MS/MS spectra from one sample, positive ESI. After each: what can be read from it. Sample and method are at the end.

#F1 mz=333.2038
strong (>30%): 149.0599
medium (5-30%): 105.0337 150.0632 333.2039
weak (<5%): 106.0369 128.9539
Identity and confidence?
Ion formula C18H30NaO4+; adduct and structure open. This ion alone may not settle the call. Retention 5.2 min.
Peaks:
- 333.2039: precursor
- 149.0599: C9H9O2+
- 105.0337: C7H5O+

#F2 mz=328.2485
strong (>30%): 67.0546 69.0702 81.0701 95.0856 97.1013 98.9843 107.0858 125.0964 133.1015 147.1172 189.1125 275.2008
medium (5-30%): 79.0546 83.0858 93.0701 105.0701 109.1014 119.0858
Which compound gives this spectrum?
Ion C18H34NO4+, likely [M+NH4]+ of C18H30O4; structure open. Retention 4.6 min.
Peaks:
- 275.2008: C18H27O2+ (loss of 2 H2O + NH3)
- 189.1125: C9H17O4+
- 147.1172: C11H15+
- 133.1015: C10H13+
- 125.0964: C8H13O+
- 119.0858: C9H11+
- 109.1014: C8H13+
- 107.0858: C8H11+
- 105.0701: C8H9+
- 97.1013: C7H13+
- 95.0856: C7H11+
- 93.0701: C7H9+
- 83.0858: C6H11+
- 81.0701: C6H9+
- 79.0546: C6H7+
- 69.0702: C5H9+
- 67.0546: C5H7+

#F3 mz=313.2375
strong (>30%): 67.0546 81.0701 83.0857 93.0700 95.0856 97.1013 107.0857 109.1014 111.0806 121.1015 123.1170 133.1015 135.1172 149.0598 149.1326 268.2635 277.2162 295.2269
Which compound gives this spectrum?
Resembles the [M+H-H2O]+ spectrum of FA 18:2;O3 (m/z 311.2217); the precursor differs by +H2. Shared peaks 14, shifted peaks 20. Ion formula C18H33O4+. Suggests two more hydrogens (a reduced form). The link is tentative. Retention 4.8 min.
Peaks:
- 295.2269: C18H31O3+ (loss of H2O)
- 277.2162: C18H29O2+ (loss of 2 H2O)
- 149.1326: C11H17+
- 135.1172: C10H15+
- 133.1015: C10H13+
- 123.1170: C9H15+
- 121.1015: C9H13+
- 111.0806: C7H11O+
- 109.1014: C8H13+
- 107.0857: C8H11+
- 97.1013: C7H13+
- 95.0856: C7H11+
- 93.0700: C7H9+
- 83.0857: C6H11+
- 81.0701: C6H9+
- 67.0546: C5H7+

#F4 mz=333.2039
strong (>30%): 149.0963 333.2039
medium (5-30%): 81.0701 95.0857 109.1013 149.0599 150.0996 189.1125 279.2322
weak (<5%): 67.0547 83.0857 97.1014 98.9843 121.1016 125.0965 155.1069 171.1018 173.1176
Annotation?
Ion formula C18H30NaO4+; adduct and structure open. This ion alone may not settle the call. Retention 4.6 min.
Peaks:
- 333.2039: precursor
- 189.1125: C9H17O4+
- 173.1176: C9H17O3+
- 171.1018: C9H15O3+
- 155.1069: C9H15O2+
- 149.0963: C10H13O+
- 149.0599: C9H9O2+
- 125.0965: C8H13O+
- 121.1016: C9H13+
- 109.1013: C8H13+
- 97.1014: C7H13+
- 95.0857: C7H11+
- 83.0857: C6H11+
- 81.0701: C6H9+
- 67.0547: C5H7+

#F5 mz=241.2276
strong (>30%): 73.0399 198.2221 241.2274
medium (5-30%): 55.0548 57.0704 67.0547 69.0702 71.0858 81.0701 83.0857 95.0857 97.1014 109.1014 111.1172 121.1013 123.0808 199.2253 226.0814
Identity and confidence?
Ion C14H29N2O+, likely [M+H]+ of C14H28N2O; structure open. Retention 4.6 min.
Peaks:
- 241.2274: precursor
- 198.2221: C13H28N+ (loss of HNCO)
- 123.0808: C8H11O+
- 121.1013: C9H13+
- 111.1172: C8H15+
- 109.1014: C8H13+
- 97.1014: C7H13+
- 95.0857: C7H11+
- 83.0857: C6H11+
- 81.0701: C6H9+
- 73.0399: C2H5N2O+
- 71.0858: C5H11+
- 69.0702: C5H9+
- 67.0547: C5H7+
- 57.0704: C4H9+
- 55.0548: C4H7+

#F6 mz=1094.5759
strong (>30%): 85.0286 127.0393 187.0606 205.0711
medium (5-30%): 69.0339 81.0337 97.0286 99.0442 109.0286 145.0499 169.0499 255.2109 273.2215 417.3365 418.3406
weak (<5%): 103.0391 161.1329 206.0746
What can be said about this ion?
Ion C52H88NO23+, likely [M+NH4]+ of C52H84O23; structure open. Retention 5.1 min.
Peaks:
- 417.3365: C27H45O3+
- 273.2215: C19H29O+
- 255.2109: C19H27+
- 205.0711: C8H13O6+
- 187.0606: C8H11O5+
- 169.0499: C8H9O4+
- 161.1329: C12H17+
- 145.0499: C6H9O4+
- 127.0393: C6H7O3+
- 109.0286: C6H5O2+
- 103.0391: C4H7O3+
- 99.0442: C5H7O2+
- 97.0286: C5H5O2+
- 85.0286: C4H5O2+
- 81.0337: C5H5O+
- 69.0339: C4H5O+

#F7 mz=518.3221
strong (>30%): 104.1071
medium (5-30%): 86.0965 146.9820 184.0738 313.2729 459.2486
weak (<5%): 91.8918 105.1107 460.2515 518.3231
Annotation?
LPC 16:0, C24H50NO7P, [M+Na]+ (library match). Compound class: lysophosphatidylcholine. Retention 5.3 min.
Peaks:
- 518.3231: precursor
- 459.2486: C21H41NaO7P+ (loss of C3H9N)
- 146.9820: C2H5NaO4P+
- 104.1071: C5H14NO+
- 86.0965: C5H12N+

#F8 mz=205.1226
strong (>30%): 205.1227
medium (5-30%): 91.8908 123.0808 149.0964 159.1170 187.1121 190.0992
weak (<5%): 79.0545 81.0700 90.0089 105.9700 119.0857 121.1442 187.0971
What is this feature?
Ion formula C13H17O2+; adduct and structure open. Retention 5.4 min.
Peaks:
- 205.1227: precursor
- 190.0992: C12H14O2+•
- 187.1121: C13H15O+ (loss of H2O)
- 159.1170: C12H15+ (loss of CH2O2)
- 149.0964: C10H13O+ (loss of C3H4O)
- 123.0808: C8H11O+ (loss of C5H6O)
- 119.0857: C9H11+ (loss of C4H6O2)
- 81.0700: C6H9+
- 79.0545: C6H7+

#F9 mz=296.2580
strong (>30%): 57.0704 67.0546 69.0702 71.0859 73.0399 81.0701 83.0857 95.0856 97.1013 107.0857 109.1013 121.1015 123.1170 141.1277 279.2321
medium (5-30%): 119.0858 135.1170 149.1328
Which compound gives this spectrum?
Ion formula C18H34NO2+; adduct and structure open. Retention 5.4 min.
Peaks:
- 279.2321: C18H31O2+ (loss of NH3)
- 149.1328: C11H17+
- 141.1277: C9H17O+
- 135.1170: C10H15+
- 123.1170: C9H15+
- 121.1015: C9H13+
- 119.0858: C9H11+
- 109.1013: C8H13+
- 107.0857: C8H11+
- 97.1013: C7H13+
- 95.0856: C7H11+
- 83.0857: C6H11+
- 81.0701: C6H9+
- 71.0859: C5H11+
- 69.0702: C5H9+
- 67.0546: C5H7+
- 57.0704: C4H9+

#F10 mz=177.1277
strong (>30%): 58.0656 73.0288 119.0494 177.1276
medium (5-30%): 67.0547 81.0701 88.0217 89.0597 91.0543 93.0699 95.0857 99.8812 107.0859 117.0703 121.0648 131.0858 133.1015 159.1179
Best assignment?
Ion formula C12H17O+; adduct and structure open. Retention 5.0 min.
Peaks:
- 177.1276: precursor
- 159.1179: C12H15+ (loss of H2O)
- 133.1015: C10H13+ (loss of C2H4O)
- 131.0858: C10H11+ (loss of C2H6O)
- 121.0648: C8H9O+ (loss of C4H8)
- 119.0494: C8H7O+ (loss of C4H10)
- 117.0703: C9H9+ (loss of C3H8O)
- 107.0859: C8H11+ (loss of C4H6O)
- 95.0857: C7H11+ (loss of C5H6O)
- 93.0699: C7H9+ (loss of C5H8O)
- 91.0543: C7H7+ (loss of C5H10O)
- 81.0701: C6H9+ (loss of C6H8O)
- 67.0547: C5H7+

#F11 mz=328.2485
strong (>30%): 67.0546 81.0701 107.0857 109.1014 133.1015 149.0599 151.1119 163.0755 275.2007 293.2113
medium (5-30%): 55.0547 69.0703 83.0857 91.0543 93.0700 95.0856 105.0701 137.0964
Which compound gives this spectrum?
Ion formula C18H34NO4+; adduct and structure open. Retention 5.3 min.
Peaks:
- 293.2113: C18H29O3+ (loss of H2O + NH3)
- 275.2007: C18H27O2+ (loss of 2 H2O + NH3)
- 163.0755: C10H11O2+
- 151.1119: C10H15O+
- 149.0599: C9H9O2+
- 137.0964: C9H13O+
- 133.1015: C10H13+
- 109.1014: C8H13+
- 107.0857: C8H11+
- 105.0701: C8H9+
- 95.0856: C7H11+
- 93.0700: C7H9+
- 91.0543: C7H7+
- 83.0857: C6H11+
- 81.0701: C6H9+
- 69.0703: C5H9+
- 67.0546: C5H7+
- 55.0547: C4H7+

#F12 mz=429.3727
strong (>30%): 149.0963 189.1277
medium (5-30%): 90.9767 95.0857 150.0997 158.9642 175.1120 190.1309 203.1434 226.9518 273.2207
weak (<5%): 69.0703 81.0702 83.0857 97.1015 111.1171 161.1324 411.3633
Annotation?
Ion formula C29H49O2+; adduct and structure open. Class: Prenol lipids. Retention 5.3 min.
Peaks:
- 203.1434: C14H19O+
- 189.1277: C13H17O+
- 175.1120: C12H15O+
- 149.0963: C10H13O+
- 95.0857: C7H11+
- 81.0702: C6H9+
- 69.0703: C5H9+
Chance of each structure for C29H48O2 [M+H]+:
- CC(C)=CCCC(C)CCCC(C)CCCC1(C)CCc2c(C)c(O)c(C)c(C)c2O1 0.09
- Cc1cc(C)c2c(c1C)OC(C)(CCCC(C)CCCC(C)CCCC1(C)CO1)CC2 (in silico) 0.06
- Cc1cc(C)c2c(c1C)OC(C)(CCCC(C)CCCC(C)CCCC(C)C=O)CC2 (in silico) 0.04
- not listed 0.81

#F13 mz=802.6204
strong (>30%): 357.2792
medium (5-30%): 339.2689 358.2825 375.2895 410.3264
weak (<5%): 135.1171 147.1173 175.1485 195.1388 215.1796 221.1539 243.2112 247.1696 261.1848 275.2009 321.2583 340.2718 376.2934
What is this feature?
Ion formula C48H84NO8+; adduct and structure open. This ion alone may not settle the call. Retention 5.0 min.
Peaks:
- 410.3264: C24H44NO4+
- 375.2895: C24H39O3+
- 357.2792: C24H37O2+
- 339.2689: C24H35O+
- 215.1796: C16H23+
- 195.1388: C12H19O2+

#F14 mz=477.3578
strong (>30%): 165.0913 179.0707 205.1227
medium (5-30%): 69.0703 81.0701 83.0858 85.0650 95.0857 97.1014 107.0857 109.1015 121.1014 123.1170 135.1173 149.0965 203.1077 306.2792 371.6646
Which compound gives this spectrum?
Ion formula C29H49O5+; adduct and structure open. Class: Prenol lipids. Retention 5.2 min.
Peaks:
- 205.1227: C13H17O2+
- 203.1077: C13H15O2+
- 179.0707: C10H11O3+
- 165.0913: C10H13O2+
- 149.0965: C10H13O+
- 135.1173: C10H15+
- 123.1170: C9H15+
- 121.1014: C9H13+
- 109.1015: C8H13+
- 107.0857: C8H11+
- 97.1014: C7H13+
- 95.0857: C7H11+
- 85.0650: C5H9O+
- 83.0858: C6H11+
- 81.0701: C6H9+
- 69.0703: C5H9+

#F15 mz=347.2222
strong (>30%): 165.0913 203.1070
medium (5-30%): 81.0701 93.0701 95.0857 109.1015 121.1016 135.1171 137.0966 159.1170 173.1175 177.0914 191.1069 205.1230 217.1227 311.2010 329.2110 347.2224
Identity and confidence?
Ion C21H31O4+, likely [M+H]+ of C21H30O4; structure open. Retention 4.8 min.
Peaks:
- 347.2224: precursor
- 329.2110: C21H29O3+ (loss of H2O)
- 311.2010: C21H27O2+ (loss of 2 H2O)
- 217.1227: C14H17O2+
- 205.1230: C13H17O2+
- 203.1070: C13H15O2+
- 191.1069: C12H15O2+
- 177.0914: C11H13O2+
- 173.1175: C9H17O3+
- 165.0913: C10H13O2+
- 159.1170: C12H15+
- 137.0966: C9H13O+
- 135.1171: C10H15+
- 121.1016: C9H13+
- 109.1015: C8H13+
- 95.0857: C7H11+
- 93.0701: C7H9+
- 81.0701: C6H9+
Chance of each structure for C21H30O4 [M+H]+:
- Cc1c(C)c2c(c(C)c1O)C=CC(C)(CCCC(C)CCC(=O)O)O2 (in silico) 0.15
- not listed 0.85

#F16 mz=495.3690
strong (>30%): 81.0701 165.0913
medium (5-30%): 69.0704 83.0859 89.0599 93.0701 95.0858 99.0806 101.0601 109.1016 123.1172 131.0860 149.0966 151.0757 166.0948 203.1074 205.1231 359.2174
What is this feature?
Ion C29H51O6+, likely [M+H]+ of C29H50O6; structure open. Class: Prenol lipids. Retention 4.8 min.
Peaks:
- 205.1231: C13H17O2+
- 203.1074: C13H15O2+
- 165.0913: C10H13O2+
- 151.0757: C9H11O2+
- 149.0966: C10H13O+
- 131.0860: C10H11+
- 123.1172: C9H15+
- 109.1016: C8H13+
- 101.0601: C5H9O2+
- 99.0806: C6H11O+
- 95.0858: C7H11+
- 93.0701: C7H9+
- 83.0859: C6H11+
- 81.0701: C6H9+
- 69.0704: C5H9+

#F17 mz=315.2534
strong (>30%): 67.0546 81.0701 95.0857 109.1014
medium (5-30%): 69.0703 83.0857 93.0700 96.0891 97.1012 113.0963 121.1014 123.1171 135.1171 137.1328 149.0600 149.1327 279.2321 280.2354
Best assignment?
Ion C18H35O4+, likely [M+H]+ of C18H34O4; structure open. Retention 4.8 min.
Peaks:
- 279.2321: C18H31O2+ (loss of 2 H2O)
- 149.1327: C11H17+
- 137.1328: C10H17+
- 135.1171: C10H15+
- 123.1171: C9H15+
- 121.1014: C9H13+
- 113.0963: C7H13O+
- 109.1014: C8H13+
- 97.1012: C7H13+
- 95.0857: C7H11+
- 93.0700: C7H9+
- 83.0857: C6H11+
- 81.0701: C6H9+
- 69.0703: C5H9+
- 67.0546: C5H7+
Chance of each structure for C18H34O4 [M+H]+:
- 18-hydroxy-(9,10)-epoxy-octadecanoate, O=C(O)CCCCCCCC1OC1CCCCCCCCO 0.10
- not listed 0.90

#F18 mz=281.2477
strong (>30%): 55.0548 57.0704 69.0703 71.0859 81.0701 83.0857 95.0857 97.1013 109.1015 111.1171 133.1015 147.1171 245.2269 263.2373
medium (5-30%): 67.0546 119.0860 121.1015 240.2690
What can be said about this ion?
Ion formula C18H33O2+; adduct and structure open. Class: Fatty Acyls. Retention 4.9 min.
Peaks:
- 263.2373: C18H31O+ (loss of H2O)
- 245.2269: C18H29+ (loss of 2 H2O)
- 147.1171: C11H15+
- 133.1015: C10H13+
- 121.1015: C9H13+
- 119.0860: C9H11+
- 111.1171: C8H15+
- 109.1015: C8H13+
- 97.1013: C7H13+
- 95.0857: C7H11+
- 83.0857: C6H11+
- 81.0701: C6H9+
- 71.0859: C5H11+
- 69.0703: C5H9+
- 67.0546: C5H7+
- 57.0704: C4H9+
- 55.0548: C4H7+

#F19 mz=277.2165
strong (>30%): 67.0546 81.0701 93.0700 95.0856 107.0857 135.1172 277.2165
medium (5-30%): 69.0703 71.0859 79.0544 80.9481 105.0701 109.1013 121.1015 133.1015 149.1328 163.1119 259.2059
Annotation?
Ion formula C18H29O2+; adduct and structure open. Retention 4.7 min.
Peaks:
- 277.2165: precursor
- 259.2059: C18H27O+ (loss of H2O)
- 163.1119: C11H15O+
- 149.1328: C11H17+
- 135.1172: C10H15+
- 133.1015: C10H13+
- 121.1015: C9H13+
- 109.1013: C8H13+
- 107.0857: C8H11+
- 105.0701: C8H9+
- 95.0856: C7H11+
- 93.0700: C7H9+
- 81.0701: C6H9+
- 79.0544: C6H7+
- 71.0859: C5H11+
- 69.0703: C5H9+
- 67.0546: C5H7+

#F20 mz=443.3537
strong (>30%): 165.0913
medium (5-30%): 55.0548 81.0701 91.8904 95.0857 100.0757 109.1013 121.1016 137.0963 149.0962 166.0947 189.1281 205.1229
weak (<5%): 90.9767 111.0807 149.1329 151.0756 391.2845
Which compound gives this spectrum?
Ion formula C29H47O3+; adduct and structure open. Class: Prenol lipids. Retention 5.1 min.
Peaks:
- 205.1229: C13H17O2+
- 189.1281: C13H17O+
- 165.0913: C10H13O2+
- 151.0756: C9H11O2+
- 149.1329: C11H17+
- 149.0962: C10H13O+
- 137.0963: C9H13O+
- 121.1016: C9H13+
- 111.0807: C7H11O+
- 109.1013: C8H13+
- 95.0857: C7H11+
- 81.0701: C6H9+
- 55.0548: C4H7+
Chance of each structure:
- 13'-carboxy-alpha-tocopherol, Cc1c(C)c2c(c(C)c1O)CCC(C)(CCCC(C)CCCC(C)CCCC(C)C(=O)O)O2 as [M+H-H2O]+ 0.17
- CC(C)=CCCC(C)=CCCC(C)=CCCC(C)(O)CCc1c(C)c(O)c(C)c(C)c1O as [M+H]+ 0.06
- CC(C=O)=CCCC(C)CCCC(C)CCCC1(C)CCc2c(C)c(O)c(C)c(C)c2O1 as [M+H]+ (in silico) 0.04
- not listed 0.73

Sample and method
Organism: Homo sapiens
MS platform: Q Exactive
Study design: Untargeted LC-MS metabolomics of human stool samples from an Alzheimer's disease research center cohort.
Material: stool
Dataset: U19 Stanford ADRC Samples
Repository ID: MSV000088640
